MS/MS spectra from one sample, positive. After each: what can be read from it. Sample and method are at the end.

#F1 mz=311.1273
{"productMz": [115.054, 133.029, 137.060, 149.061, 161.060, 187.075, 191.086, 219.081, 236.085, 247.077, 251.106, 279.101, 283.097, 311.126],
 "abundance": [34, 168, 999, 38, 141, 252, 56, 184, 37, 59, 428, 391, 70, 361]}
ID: The ion is C19H19O4+. RT 2.2 min.
Candidates for C19H20O5 [M+H-H2O]+, with the chance of each: COc1cc(C2COc3c(OC)cc(C=CCO)cc32)ccc1O 8% | COc1cc(C2Oc3ccc(C=CCO)cc3C2OC)ccc1O 3% | other 89%
Peaks: 133.029 C8H5O2+ (loss of C11H14O2) | 137.060 C8H9O2+ (loss of C11H10O2) | 161.060 C10H9O2+ (loss of C9H10O2) | 187.075 C12H11O2+ (loss of C7H8O2) | 191.086 C15H11+ (loss of C4H8O4) | 219.081 C16H11O+ (loss of C3H8O3) | 251.106 C17H15O2+ (loss of C2H4O2) | 279.101 C18H15O3+ (loss of CH4O) | 283.097 C17H15O4+ (loss of C2H4) | 311.126 precursor

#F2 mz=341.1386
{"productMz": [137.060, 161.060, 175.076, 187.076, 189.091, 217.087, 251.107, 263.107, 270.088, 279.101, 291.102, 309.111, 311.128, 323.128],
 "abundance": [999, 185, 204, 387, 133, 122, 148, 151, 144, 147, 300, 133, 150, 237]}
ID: The ion is C20H21O5+. RT 2.3 min.
Peaks: 137.060 C8H9O2+ | 161.060 C10H9O2+ (loss of C10H12O3) | 175.076 C11H11O2+ (loss of C9H10O3) | 187.076 C12H11O2+ (loss of C8H10O3) | 189.091 C12H13O2+ (loss of C8H8O3) | 217.087 C13H13O3+ (loss of C7H8O2) | 251.107 C17H15O2+ (loss of C3H6O3) | 263.107 C18H15O2+ (loss of C2H6O3) | 270.088 C16H14O4+• | 279.101 C18H15O3+ (loss of C2H6O2) | 291.102 C19H15O3+ (loss of CH6O2) | 309.111 C19H17O4+ (loss of CH4O) | 311.128 C19H19O4+ (loss of CH2O) | 323.128 C20H19O4+ (loss of H2O)

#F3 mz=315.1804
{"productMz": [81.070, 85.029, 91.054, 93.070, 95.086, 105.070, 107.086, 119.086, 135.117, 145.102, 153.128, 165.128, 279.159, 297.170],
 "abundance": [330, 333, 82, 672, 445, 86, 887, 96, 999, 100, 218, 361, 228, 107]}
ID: The ion is C16H27O6+. RT 2.3 min.
Peaks: 81.070 C6H9+ | 85.029 C4H5O2+ | 91.054 C7H7+ | 93.070 C7H9+ | 95.086 C7H11+ | 105.070 C8H9+ | 107.086 C8H11+ | 119.086 C9H11+ (loss of C7H16O6) | 135.117 C10H15+ (loss of C6H12O6) | 145.102 C11H13+ (loss of C5H14O6) | 153.128 C10H17O+ (loss of C6H10O5) | 165.128 C11H17O+ (loss of C5H10O5) | 279.159 C16H23O4+ (loss of 2 H2O) | 297.170 C16H25O5+ (loss of H2O)

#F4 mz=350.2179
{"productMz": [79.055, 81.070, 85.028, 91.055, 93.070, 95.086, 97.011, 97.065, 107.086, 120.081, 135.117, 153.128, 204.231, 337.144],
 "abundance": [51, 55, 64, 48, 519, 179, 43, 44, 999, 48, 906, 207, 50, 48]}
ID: Ion C16H32NO7+, likely [M+NH4]+ of C16H28O7; structure open. Class: Prenol lipids. RT 2.3 min.
Candidates for C16H28O7 [M+NH4]+, with the chance of each: CC(C)C1(OC2OC(CO)C(O)C(O)C2O)CC=C(CO)CC1 5% | CC(C)=CCC(O)C(C)=CCOC1OC(CO)C(O)C(O)C1O 5% | other 90%
Peaks: 79.055 C6H7+ | 81.070 C6H9+ | 85.028 C4H5O2+ | 91.055 C7H7+ | 93.070 C7H9+ | 95.086 C7H11+ | 97.065 C6H9O+ | 107.086 C8H11+ | 135.117 C10H15+ | 153.128 C10H17O+ (loss of C6H15NO6)

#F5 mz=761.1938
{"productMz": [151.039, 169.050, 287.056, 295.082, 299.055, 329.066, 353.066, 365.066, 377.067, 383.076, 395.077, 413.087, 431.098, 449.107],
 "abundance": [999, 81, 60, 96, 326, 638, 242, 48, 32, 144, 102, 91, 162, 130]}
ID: Ion C35H37O19+, likely [M+H]+ of C35H36O19; structure open. Class: Flavonoids. RT 2.3 min.
Candidates for C35H36O19 [M+H]+, with the chance of each: COc1cc(C(=O)OCC2OC(OC3C(c4c(O)cc5oc(-c6ccc(O)c(O)c6)cc(=O)c5c4O)OC(CO)C(O)C3O)C(O)C(O)C2O)ccc1O (in silico) 16% | COc1cc(C(=O)OCC2OC(Oc3cc4oc(-c5ccc(O)c(O)c5)cc(=O)c4c(O)c3C3OC(CO)C(O)C(O)C3O)C(O)C(O)C2O)ccc1O (in silico) 6% | other 78%
Peaks: 151.039 C8H7O3+ | 169.050 C8H9O4+ | 287.056 C15H11O6+ | 295.082 C14H15O7+ | 299.055 C16H11O6+ | 329.066 C17H13O7+ | 353.066 C19H13O7+ | 365.066 C20H13O7+ | 383.076 C20H15O8+ | 395.077 C21H15O8+ | 413.087 C21H17O9+ | 431.098 C21H19O10+ | 449.107 C21H21O11+

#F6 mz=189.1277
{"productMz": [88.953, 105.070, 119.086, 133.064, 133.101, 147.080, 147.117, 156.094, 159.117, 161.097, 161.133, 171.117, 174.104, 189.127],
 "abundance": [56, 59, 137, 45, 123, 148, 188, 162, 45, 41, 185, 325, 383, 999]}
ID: The ion is C13H17O+. RT 2.3 min.
Peaks: 105.070 C8H9+ (loss of C5H8O) | 119.086 C9H11+ (loss of C4H6O) | 133.064 C9H9O+ (loss of C4H8) | 133.101 C10H13+ (loss of C3H4O) | 147.080 C10H11O+ (loss of C3H6) | 147.117 C11H15+ (loss of C2H2O) | 156.094 C12H12+• | 159.117 C12H15+ (loss of CH2O) | 161.097 C11H13O+ (loss of C2H4) | 161.133 C12H17+ (loss of CO) | 171.117 C13H15+ (loss of H2O) | 174.104 C12H14O+• | 189.127 precursor

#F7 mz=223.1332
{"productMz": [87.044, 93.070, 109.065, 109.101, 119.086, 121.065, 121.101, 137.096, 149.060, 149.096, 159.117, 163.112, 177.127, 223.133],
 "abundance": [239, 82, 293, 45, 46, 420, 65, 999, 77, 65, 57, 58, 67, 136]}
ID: The ion is C13H19O3+. RT 2.3 min.
Peaks: 87.044 C4H7O2+ (loss of C9H12O) | 93.070 C7H9+ (loss of C6H10O3) | 109.065 C7H9O+ (loss of C6H10O2) | 109.101 C8H13+ (loss of C5H6O3) | 119.086 C9H11+ (loss of C4H8O3) | 121.065 C8H9O+ (loss of C5H10O2) | 121.101 C9H13+ (loss of C4H6O3) | 137.096 C9H13O+ (loss of C4H6O2) | 149.060 C9H9O2+ (loss of C4H10O) | 149.096 C10H13O+ (loss of C3H6O2) | 159.117 C12H15+ (loss of CH2O2 + H2O) | 163.112 C11H15O+ (loss of C2H4O2) | 177.127 C12H17O+ (loss of CH2O2) | 223.133 precursor

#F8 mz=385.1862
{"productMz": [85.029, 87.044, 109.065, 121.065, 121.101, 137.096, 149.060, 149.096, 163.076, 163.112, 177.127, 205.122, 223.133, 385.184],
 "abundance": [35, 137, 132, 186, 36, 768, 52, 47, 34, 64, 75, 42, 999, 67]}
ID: Ion C19H29O8+, likely [M+H]+ of C19H28O8; structure open. RT 2.3 min.
Candidates for C19H28O8 [M+H]+, with the chance of each: CC1=CC(=O)CC(C)(C)C1C=CC(=O)COC1OC(CO)C(O)C(O)C1O (in silico) 10% | Excoecarioside B, CC1C=CC2(O1)C(COC1OC(CO)C(O)C(O)C1O)=CC(=O)CC2(C)C 7% | other 83%
Peaks: 87.044 C4H7O2+ | 109.065 C7H9O+ | 121.065 C8H9O+ | 137.096 C9H13O+ | 149.060 C9H9O2+ | 149.096 C10H13O+ | 163.112 C11H15O+ | 177.127 C12H17O+ | 205.122 C13H17O2+ (loss of C6H12O6) | 223.133 C13H19O3+ (loss of C6H10O5) | 385.184 precursor

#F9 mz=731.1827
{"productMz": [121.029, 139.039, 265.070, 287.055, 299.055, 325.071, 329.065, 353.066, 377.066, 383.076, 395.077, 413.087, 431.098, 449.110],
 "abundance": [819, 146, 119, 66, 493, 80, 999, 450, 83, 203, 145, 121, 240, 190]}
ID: Ion C34H35O18+, likely [M+H]+ of C34H34O18; structure open. Class: Flavonoids. RT 2.3 min.
Peaks: 121.029 C7H5O2+ | 139.039 C7H7O3+ | 265.070 C13H13O6+ | 287.055 C15H11O6+ | 299.055 C16H11O6+ | 325.071 C18H13O6+ | 329.065 C17H13O7+ | 353.066 C19H13O7+ | 377.066 C21H13O7+ | 383.076 C20H15O8+ | 395.077 C21H15O8+ | 413.087 C21H17O9+ | 431.098 C21H19O10+

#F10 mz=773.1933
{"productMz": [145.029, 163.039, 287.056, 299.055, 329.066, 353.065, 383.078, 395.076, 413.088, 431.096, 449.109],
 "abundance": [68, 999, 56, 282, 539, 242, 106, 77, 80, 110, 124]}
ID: Ion C36H37O19+, likely [M+H]+ of C36H36O19; structure open. Class: Flavonoids. RT 2.3 min.
Candidates for C36H36O19 [M+H]+, with the chance of each: O=C(C=Cc1ccc(O)c(O)c1)OCC1OC(OC2C(c3c(O)cc4oc(-c5ccc(O)c(O)c5)cc(=O)c4c3O)OC(CO)C(O)C2O)C(O)C(O)C1O (in silico) 14% | O=C(C=Cc1ccc(O)c(O)c1)OCC1OC(Oc2cc3oc(-c4ccc(O)c(O)c4)cc(=O)c3c(O)c2C2OC(CO)C(O)C(O)C2O)C(O)C(O)C1O (in silico) 6% | other 80%
Peaks: 145.029 C9H5O2+ | 163.039 C9H7O3+ | 287.056 C15H11O6+ | 299.055 C16H11O6+ | 329.066 C17H13O7+ | 353.065 C19H13O7+ | 383.078 C20H15O8+ | 395.076 C21H15O8+ | 413.088 C21H17O9+ | 431.096 C21H19O10+ | 449.109 C21H21O11+

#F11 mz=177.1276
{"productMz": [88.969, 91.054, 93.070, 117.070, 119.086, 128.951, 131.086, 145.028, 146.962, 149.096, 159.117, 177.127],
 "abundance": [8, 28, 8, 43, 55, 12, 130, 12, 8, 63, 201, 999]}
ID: The ion is C12H17O+. RT 2.4 min.
Peaks: 91.054 C7H7+ (loss of C5H10O) | 117.070 C9H9+ (loss of C3H8O) | 119.086 C9H11+ (loss of C3H6O) | 131.086 C10H11+ (loss of C2H6O) | 149.096 C10H13O+ (loss of C2H4) | 159.117 C12H15+ (loss of H2O) | 177.127 precursor

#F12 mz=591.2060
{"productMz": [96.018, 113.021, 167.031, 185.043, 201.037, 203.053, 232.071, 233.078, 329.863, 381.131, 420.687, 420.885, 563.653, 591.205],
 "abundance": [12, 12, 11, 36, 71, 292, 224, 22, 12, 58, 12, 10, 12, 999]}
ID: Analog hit: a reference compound | COc1ccc(C(OC2OC(CO)C(O)C(O)C2O)C(CO)Oc2ccc(C=CCO)cc2OC)cc1O | [M+Na]+ | delta +30.0106 | +CH2O. Likely C27H36O13, observed as [M+Na]+. The link is tentative. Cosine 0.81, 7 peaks. RT 2.4 min.
Peaks: 113.021 C3H6NaO3+ | 185.043 C6H10NaO5+ | 201.037 C6H10NaO6+ | 203.053 C6H12NaO6+ | 232.071 C11H13NaO4+• | 381.131 C20H22NaO6+ | 591.205 precursor

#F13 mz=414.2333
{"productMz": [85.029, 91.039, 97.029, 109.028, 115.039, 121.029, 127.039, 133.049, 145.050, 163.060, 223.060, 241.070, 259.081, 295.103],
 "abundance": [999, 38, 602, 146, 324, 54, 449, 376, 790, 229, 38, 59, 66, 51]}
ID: Ion C17H36NO10+, likely [M+NH4]+ of C17H32O10; structure open. Class: Fatty Acyls. RT 2.4 min.
Candidates for C17H32O10 [M+NH4]+, with the chance of each: hexyl 6-O-pentopyranosylhexopyranoside, CCCCCCOC1OC(COC2OCC(O)C(O)C2O)C(O)C(O)C1O 42% | 1-Hexanol arabinosylglucoside, CCCCCCOC1OC(COC2OC(CO)C(O)C2O)C(O)C(O)C1O 9% | other 49%
Peaks: 85.029 C4H5O2+ | 97.029 C5H5O2+ | 109.028 C6H5O2+ | 115.039 C5H7O3+ | 121.029 C7H5O2+ | 127.039 C6H7O3+ | 133.049 C5H9O4+ | 145.050 C6H9O4+ | 163.060 C6H11O5+

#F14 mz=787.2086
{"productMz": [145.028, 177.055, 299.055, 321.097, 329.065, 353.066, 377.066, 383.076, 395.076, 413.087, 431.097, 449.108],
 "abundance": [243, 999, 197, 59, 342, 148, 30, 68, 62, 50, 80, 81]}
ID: COc1cc(C=CC(=O)OCC2OC(OC3C(c4c(O)cc5oc(-c6ccc(O)c(O)c6)cc(=O)c5c4O)OC(CO)C(O)C3O)C(O)C(O)C2O)ccc1O or a close isomer (C37H38O19, [M+H]+). Class: Flavonoids. RT 2.4 min.
Candidates for C37H38O19 [M+H]+, with the chance of each: COc1cc(C=CC(=O)OCC2OC(OC3C(c4c(O)cc5oc(-c6ccc(O)c(O)c6)cc(=O)c5c4O)OC(CO)C(O)C3O)C(O)C(O)C2O)ccc1O 19% | 7-O-(6-feruoylglucosyl)isoorientin, COc1cc(C=CC(=O)OCC2OC(Oc3cc4oc(-c5ccc(O)c(O)c5)cc(=O)c4c(O)c3C3OC(CO)C(O)C(O)C3O)C(O)C(O)C2O)ccc1O 8% | other 73%
Peaks: 145.028 C9H5O2+ | 177.055 C10H9O3+ | 299.055 C16H11O6+ | 321.097 C16H17O7+ | 329.065 C17H13O7+ | 353.066 C19H13O7+ | 383.076 C20H15O8+ | 395.076 C21H15O8+ | 413.087 C21H17O9+ | 431.097 C21H19O10+ | 449.108 C21H21O11+

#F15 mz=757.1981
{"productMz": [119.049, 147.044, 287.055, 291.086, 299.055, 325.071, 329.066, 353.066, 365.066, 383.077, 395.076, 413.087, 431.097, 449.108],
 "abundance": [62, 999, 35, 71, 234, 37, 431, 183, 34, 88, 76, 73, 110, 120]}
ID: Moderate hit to Isoorientin-2''-O-(6'''-(E)-P-coumaroyl)-glucoside, O=C(C=Cc1ccc(O)cc1)OCC1OC(OC2C(c3c(O)cc4oc(-c5ccc(O)c(O)c5)cc(=O)c4c3O)OC(CO)C(O)C2O)C(O)C(O)C1O; C36H36O18 as [M+H]+. The formula is firmer than the structure. Belongs to Phenylpropanoids and polyketides > Flavonoids. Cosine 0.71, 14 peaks. RT 2.4 min.
Peaks: 147.044 C9H7O2+ | 287.055 C15H11O6+ | 291.086 C15H15O6+ | 299.055 C16H11O6+ | 329.066 C17H13O7+ | 353.066 C19H13O7+ | 383.077 C20H15O8+ | 413.087 C21H17O9+ | 449.108 C21H21O11+

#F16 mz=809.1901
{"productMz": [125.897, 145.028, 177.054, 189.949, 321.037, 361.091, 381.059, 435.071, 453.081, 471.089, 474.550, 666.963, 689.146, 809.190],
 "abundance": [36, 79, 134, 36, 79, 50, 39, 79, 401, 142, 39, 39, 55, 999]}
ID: COc1cc(C=CC(=O)OCC2OC(OC3C(c4c(O)cc5oc(-c6ccc(O)c(O)c6)cc(=O)c5c4O)OC(CO)C(O)C3O)C(O)C(O)C2O)ccc1O or a close isomer (C37H38O19, [M+Na]+). Class: Flavonoids. RT 2.4 min.
Candidates for C37H38O19 [M+Na]+, with the chance of each: COc1cc(C=CC(=O)OCC2OC(OC3C(c4c(O)cc5oc(-c6ccc(O)c(O)c6)cc(=O)c5c4O)OC(CO)C(O)C3O)C(O)C(O)C2O)ccc1O 23% | other 77%
Peaks: 145.028 C9H5O2+ | 177.054 C10H9O3+ | 321.037 C16H10NaO6+ | 361.091 C18H17O8+ | 435.071 C23H15O9+ | 471.089 C21H20NaO11+ | 689.146 C33H30NaO15+ (loss of C4H8O4) | 809.190 precursor

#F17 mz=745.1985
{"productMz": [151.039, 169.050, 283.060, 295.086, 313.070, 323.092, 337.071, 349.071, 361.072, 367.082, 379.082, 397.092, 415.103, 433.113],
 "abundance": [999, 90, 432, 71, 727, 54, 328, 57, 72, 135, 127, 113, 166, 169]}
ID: Ion C35H37O18+, likely [M+H]+ of C35H36O18; structure open. Class: Flavonoids. RT 2.5 min.
Candidates for C35H36O18 [M+H]+, with the chance of each: COc1cc(C(=O)OCC2OC(OC3C(c4c(O)cc5oc(-c6ccc(O)cc6)cc(=O)c5c4O)OC(CO)C(O)C3O)C(O)C(O)C2O)ccc1O (in silico) 10% | other 90%
Peaks: 151.039 C8H7O3+ | 169.050 C8H9O4+ | 283.060 C16H11O5+ | 313.070 C17H13O6+ | 323.092 C19H15O5+ | 337.071 C19H13O6+ | 349.071 C20H13O6+ | 361.072 C21H13O6+ | 367.082 C20H15O7+ | 379.082 C21H15O7+ | 397.092 C21H17O8+ | 415.103 C21H19O9+ | 433.113 C21H21O10+

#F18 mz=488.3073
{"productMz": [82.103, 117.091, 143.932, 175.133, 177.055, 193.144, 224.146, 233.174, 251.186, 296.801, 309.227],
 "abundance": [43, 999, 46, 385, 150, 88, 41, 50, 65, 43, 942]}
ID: Ion C21H46NO11+, likely [M+NH4]+ of C21H42O11; structure open. RT 2.5 min.
Candidates for C21H42O11 [M+NH4]+, with the chance of each: CC(O)COC(C)COC(C)COC(C)COC(C)COC1OC(CO)C(O)C(O)C1O (in silico) 9% | CC(CO)OCC(C)OCC(C)OCC(C)OCC(C)OC1OC(CO)C(O)C(O)C1O (in silico) 9% | other 82%
Peaks: 117.091 C6H13O2+ | 175.133 C9H19O3+ | 177.055 C10H9O3+ | 193.144 C9H21O4+ | 233.174 C12H25O4+ | 251.186 C12H27O5+ | 309.227 C15H33O6+ (loss of C6H13NO5)

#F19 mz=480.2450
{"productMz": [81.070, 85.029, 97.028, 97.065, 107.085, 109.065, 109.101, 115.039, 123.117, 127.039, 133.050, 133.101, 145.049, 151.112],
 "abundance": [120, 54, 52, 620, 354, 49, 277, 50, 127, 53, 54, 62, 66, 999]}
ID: Ion C21H38NO11+, likely [M+NH4]+ of C21H34O11; structure open. RT 2.5 min.
Peaks: 81.070 C6H9+ | 85.029 C4H5O2+ | 97.028 C5H5O2+ | 97.065 C6H9O+ | 107.085 C8H11+ | 109.065 C7H9O+ | 109.101 C8H13+ | 115.039 C5H7O3+ | 123.117 C9H15+ | 127.039 C6H7O3+ | 133.050 C5H9O4+ | 133.101 C10H13+ | 145.049 C6H9O4+ | 151.112 C10H15O+

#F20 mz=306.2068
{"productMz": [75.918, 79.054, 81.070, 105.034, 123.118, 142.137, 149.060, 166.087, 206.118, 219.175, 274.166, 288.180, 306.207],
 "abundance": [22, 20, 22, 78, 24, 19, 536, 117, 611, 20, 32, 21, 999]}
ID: Ion C18H28NO3+, likely [M+H]+ of C18H27NO3; structure open. Class: Benzene and substituted derivatives. RT 2.5 min.
Candidates for C18H27NO3 [M+H]+, with the chance of each: CC1(C)CC(O)CC(C)(C)N1CCOC(=O)c1ccccc1 (in silico) 20% | other 80%
Peaks: 105.034 C7H5O+ | 149.060 C9H9O2+ (loss of C9H19NO) | 166.087 C9H12NO2+ (loss of C9H16O) | 206.118 C12H16NO2+ (loss of C6H12O) | 306.207 precursor

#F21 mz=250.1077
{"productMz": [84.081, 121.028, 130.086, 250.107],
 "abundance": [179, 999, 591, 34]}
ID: Ion C13H16NO4+, likely [M+H]+ of C13H15NO4; structure open. RT 2.5 min.
Candidates for C13H15NO4 [M+H]+, with the chance of each: 1-(4-hydroxybenzoyl)piperidine-2-carboxylic acid, O=C(O)C1CCCCN1C(=O)c1ccc(O)cc1 12% | 1-(4-hydroxybenzoyl)-2-methylpyrrolidine-2-carboxylic acid, CC1(C(=O)O)CCCN1C(=O)c1ccc(O)cc1 5% | other 83%
Peaks: 84.081 C5H10N+ (loss of C8H6O4) | 121.028 C7H5O2+ (loss of C6H11NO2) | 130.086 C6H12NO2+ (loss of C7H4O2) | 250.107 precursor

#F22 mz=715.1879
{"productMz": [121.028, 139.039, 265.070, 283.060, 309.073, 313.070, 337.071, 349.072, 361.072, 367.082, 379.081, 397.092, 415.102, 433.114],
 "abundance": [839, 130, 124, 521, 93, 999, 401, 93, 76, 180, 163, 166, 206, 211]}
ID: Ion C34H35O17+, likely [M+H]+ of C34H34O17; structure open. Class: Flavonoids. RT 2.5 min.
Candidates for C34H34O17 [M+H]+, with the chance of each: O=C(OCC1OC(OC2C(c3c(O)cc4oc(-c5ccc(O)cc5)cc(=O)c4c3O)OC(CO)C(O)C2O)C(O)C(O)C1O)c1ccc(O)cc1 (in silico) 15% | O=C(OCC1OC(Oc2cc3oc(-c4ccc(O)cc4)cc(=O)c3c(O)c2C2OC(CO)C(O)C(O)C2O)C(O)C(O)C1O)c1ccc(O)cc1 (in silico) 6% | other 79%
Peaks: 121.028 C7H5O2+ | 139.039 C7H7O3+ | 265.070 C13H13O6+ | 283.060 C16H11O5+ | 313.070 C17H13O6+ | 337.071 C19H13O6+ | 349.072 C20H13O6+ | 361.072 C21H13O6+ | 367.082 C20H15O7+ | 379.081 C21H15O7+ | 397.092 C21H17O8+ | 415.102 C21H19O9+ | 433.114 C21H21O10+

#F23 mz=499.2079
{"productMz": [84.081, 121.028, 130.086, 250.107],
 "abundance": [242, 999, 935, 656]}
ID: The ion is C26H31N2O8+. RT 2.6 min.
Peaks: 84.081 C5H10N+ | 121.028 C7H5O2+ | 130.086 C6H12NO2+ | 250.107 C13H16NO4+

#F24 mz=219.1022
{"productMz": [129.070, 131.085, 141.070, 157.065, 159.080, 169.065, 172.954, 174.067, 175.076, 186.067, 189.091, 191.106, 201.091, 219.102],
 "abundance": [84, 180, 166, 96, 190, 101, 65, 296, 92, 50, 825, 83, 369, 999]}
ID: The ion is C13H15O3+. RT 2.6 min.
Peaks: 129.070 C10H9+ (loss of C3H6O3) | 131.085 C10H11+ (loss of C3H4O3) | 141.070 C11H9+ (loss of C2H6O3) | 157.065 C11H9O+ (loss of C2H6O2) | 159.080 C11H11O+ (loss of C2H4O2) | 169.065 C12H9O+ (loss of CH6O2) | 174.067 C11H10O2+• | 175.076 C11H11O2+ (loss of C2H4O) | 189.091 C12H13O2+ (loss of CH2O) | 191.106 C12H15O2+ (loss of CO) | 201.091 C13H13O2+ (loss of H2O) | 219.102 precursor

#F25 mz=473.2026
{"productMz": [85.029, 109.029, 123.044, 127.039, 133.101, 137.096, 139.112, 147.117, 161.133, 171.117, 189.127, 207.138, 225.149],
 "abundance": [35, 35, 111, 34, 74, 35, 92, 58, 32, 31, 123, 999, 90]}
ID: The ion is C22H33O11+. RT 2.6 min.
Peaks: 123.044 C7H7O2+ | 133.101 C10H13+ | 139.112 C9H15O+ | 147.117 C11H15+ | 189.127 C13H17O+ | 207.138 C13H19O2+ | 225.149 C13H21O3+

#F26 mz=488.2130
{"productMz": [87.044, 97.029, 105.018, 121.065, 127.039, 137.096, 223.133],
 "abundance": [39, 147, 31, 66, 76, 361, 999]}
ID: Ion C22H34NO11+, likely [M+NH4]+ of C22H30O11; structure open. RT 2.6 min.
Peaks: 97.029 C5H5O2+ | 121.065 C8H9O+ | 127.039 C6H7O3+ | 137.096 C9H13O+ | 223.133 C13H19O3+

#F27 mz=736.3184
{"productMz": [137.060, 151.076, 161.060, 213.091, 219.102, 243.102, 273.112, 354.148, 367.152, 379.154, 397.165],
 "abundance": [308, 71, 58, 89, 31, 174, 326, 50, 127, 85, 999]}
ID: No confident match or formula. RT 2.7 min.

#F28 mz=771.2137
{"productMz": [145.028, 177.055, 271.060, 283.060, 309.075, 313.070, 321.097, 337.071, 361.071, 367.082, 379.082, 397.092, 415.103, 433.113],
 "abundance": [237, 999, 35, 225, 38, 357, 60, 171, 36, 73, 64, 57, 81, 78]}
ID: The ion is C37H39O18+. Class: Flavonoids. RT 2.7 min.
Peaks: 145.028 C9H5O2+ | 177.055 C10H9O3+ | 283.060 C16H11O5+ | 313.070 C17H13O6+ | 321.097 C16H17O7+ | 337.071 C19H13O6+ | 367.082 C20H15O7+ | 379.082 C21H15O7+ | 397.092 C21H17O8+ | 415.103 C21H19O9+ | 433.113 C21H21O10+

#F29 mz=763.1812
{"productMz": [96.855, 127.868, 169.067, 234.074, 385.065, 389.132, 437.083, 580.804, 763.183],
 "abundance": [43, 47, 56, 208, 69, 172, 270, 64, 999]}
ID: Unknown. RT 2.7 min.

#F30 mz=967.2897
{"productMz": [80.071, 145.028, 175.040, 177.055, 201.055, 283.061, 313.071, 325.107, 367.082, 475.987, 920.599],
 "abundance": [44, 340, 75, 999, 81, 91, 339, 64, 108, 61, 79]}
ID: No confident match or formula. RT 2.7 min.

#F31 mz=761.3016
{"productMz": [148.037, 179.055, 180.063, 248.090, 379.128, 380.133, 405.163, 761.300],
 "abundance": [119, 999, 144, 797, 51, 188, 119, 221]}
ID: No annotation. RT 2.7 min.

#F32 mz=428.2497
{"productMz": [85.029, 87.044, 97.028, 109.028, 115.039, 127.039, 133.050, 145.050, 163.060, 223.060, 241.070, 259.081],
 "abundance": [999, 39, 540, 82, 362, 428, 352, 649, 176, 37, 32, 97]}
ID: Ion C18H38NO10+, likely [M+NH4]+ of C18H34O10; structure open. Class: Fatty Acyls. RT 2.7 min.
Peaks: 85.029 C4H5O2+ | 97.028 C5H5O2+ | 109.028 C6H5O2+ | 115.039 C5H7O3+ | 127.039 C6H7O3+ | 133.050 C5H9O4+ | 145.050 C6H9O4+ | 163.060 C6H11O5+

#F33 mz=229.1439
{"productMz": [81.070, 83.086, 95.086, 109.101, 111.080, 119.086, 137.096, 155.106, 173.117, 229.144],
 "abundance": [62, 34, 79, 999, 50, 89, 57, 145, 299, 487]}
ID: Ion C12H21O4+, likely [M+H]+ of C12H20O4; structure open. RT 2.8 min.
Peaks: 81.070 C6H9+ (loss of C6H12O4) | 95.086 C7H11+ (loss of C5H10O4) | 109.101 C8H13+ (loss of C4H8O4) | 111.080 C7H11O+ (loss of C5H10O3) | 119.086 C9H11+ (loss of C3H10O4) | 137.096 C9H13O+ (loss of C3H8O3) | 155.106 C9H15O2+ (loss of C3H6O2) | 173.117 C9H17O3+ (loss of C3H4O) | 229.144 precursor

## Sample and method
Source: Cucumis melo
Acquired on: Q Exactive
Treatment: Pseudomonas 3610
Material: stem 5
Project: bacterized plants
